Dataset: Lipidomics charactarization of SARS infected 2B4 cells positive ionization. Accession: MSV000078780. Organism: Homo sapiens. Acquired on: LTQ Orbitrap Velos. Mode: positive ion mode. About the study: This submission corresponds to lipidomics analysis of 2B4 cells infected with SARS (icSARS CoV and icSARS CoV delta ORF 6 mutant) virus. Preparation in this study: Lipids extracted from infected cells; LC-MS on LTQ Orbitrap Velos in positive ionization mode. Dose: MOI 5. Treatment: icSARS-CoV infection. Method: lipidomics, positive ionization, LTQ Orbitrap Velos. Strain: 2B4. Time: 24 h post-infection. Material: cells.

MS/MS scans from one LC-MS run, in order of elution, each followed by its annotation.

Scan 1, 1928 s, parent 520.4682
520.4679 39 precursor
288.2874 31 C17H38NO2+
270.2770 26 C17H36NO+
265.2700 8
264.2668 12 C18H34N+
233.1880 100 C16H25O+
184.0726 2
177.1262 5 C12H17O+
Which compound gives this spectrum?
Ion C33H62NO3+; neutral C33H61NO3, RDBE 4; structure open.

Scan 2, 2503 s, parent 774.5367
390.2733 30 C20H41NO4P+
385.2703 47 C25H37O3+
292.2976 49 C20H38N+
185.0755 22
184.0719 100 C5H15NO4P+
145.0999 14 C11H13+
131.0845 22 C10H11+
119.0846 25 C9H11+
117.0689 14 C9H9+
107.0846 16 C8H11+
105.0691 20 C8H9+
95.0849 17 C7H11+
93.0692 29 C7H9+
91.0536 26 C7H7+
What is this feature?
Ion formula C45H77NO7P+; adduct and structure open.

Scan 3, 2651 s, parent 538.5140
361.0240 15
346.9702 47
345.9727 15
344.9737 18
301.0560 100
300.0600 43
299.0592 77
283.0462 68
282.0498 28
281.0486 47
264.2661 37 C18H34N+
167.0542 27
151.0399 19
149.0436 97
Identity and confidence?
[M+H]+ of Cer 18:1;O2/16:0, C34H67NO3 (rule-based lipid annotation).

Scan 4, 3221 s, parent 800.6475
430.7320 3
373.3990 3
250.1569 4
184.1111 6 C13H14N+
184.0717 100 C5H15NO4P+
184.0444 5
184.0246 4
What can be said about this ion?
Lipid: PC O-38:2 (C46H90NO7P, [M+H]+).

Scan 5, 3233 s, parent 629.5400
629.5439 62 precursor
387.2858 27
341.3021 12 C21H41O3+
313.2498 100 C22H33O+
295.2393 22 C22H31+
215.1775 19 C16H23+
201.1620 21 C15H21+
173.1311 12 C13H17+
135.1157 12 C10H15+
121.1002 17 C9H13+
109.1002 15 C8H13+
107.0847 11 C8H11+
95.0848 23 C7H11+
93.0692 14 C7H9+
What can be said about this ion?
Level 4: C36H72N2O6 | [M+H]+.

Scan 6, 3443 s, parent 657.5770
657.5756 33 precursor
387.2859 25 C25H39O3+
331.2604 10 C22H35O2+
313.2500 100 C22H33O+
295.2396 23 C22H31+
215.1776 23 C16H23+
213.1619 9 C16H21+
201.1621 27 C15H21+
187.1465 10 C14H19+
173.1312 10 C13H17+
159.1155 11 C12H15+
133.1001 9 C10H13+
131.0845 9 C10H11+
95.0849 10 C7H11+
Which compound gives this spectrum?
Ion formula C43H77O4+; adduct and structure open. Likely class: Glycerolipids.

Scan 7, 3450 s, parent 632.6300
632.6284 10 precursor
614.6188 48 C42H80NO+ (loss of H2O)
366.3695 5 C24H48NO+
349.3433 3
284.2927 17 C18H38NO+
283.2799 5
282.2769 5 C18H36NO+
266.2823 100 C18H36N+
265.2700 30
264.2667 29 C18H34N+
253.2699 3
109.1003 3
97.1005 4 C7H13+
95.0848 4 C7H11+
Best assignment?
Ion formula C42H82NO2+; adduct and structure open.

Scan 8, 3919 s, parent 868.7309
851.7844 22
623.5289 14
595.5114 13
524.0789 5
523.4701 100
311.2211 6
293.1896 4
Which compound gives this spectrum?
Ion formula C55H98NO6+; adduct and structure open.

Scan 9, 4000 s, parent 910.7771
894.5522 3
893.7783 100 C58H103NO5+•
875.8671 5
651.5524 10 C40H75O6+
650.5338 24
649.6086 4
637.5452 22
625.5247 23
611.5002 13 C40H67O4+
589.5171 23
577.5872 6 C39H77O2+
563.5100 43
313.2744 6
282.9513 4
Which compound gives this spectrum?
Ion formula C58H104NO6+; adduct and structure open. Likely class: Glycerolipids.

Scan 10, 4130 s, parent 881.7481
881.7494 100 precursor
625.5114 16 C39H70NaO4+
603.5298 14
599.4959 30
577.5140 32
265.2502 5 C18H33O+
239.2342 1 C16H31O+
184.0718 3
135.1156 2 C10H15+
123.1155 1 C9H15+
121.1002 1 C9H13+
109.1003 3 C8H13+
97.1005 2 C7H13+
95.0848 3 C7H11+
Which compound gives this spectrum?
C55H102NaO6+; most likely C55H102O6 as [M+Na]+. No structure assigned.
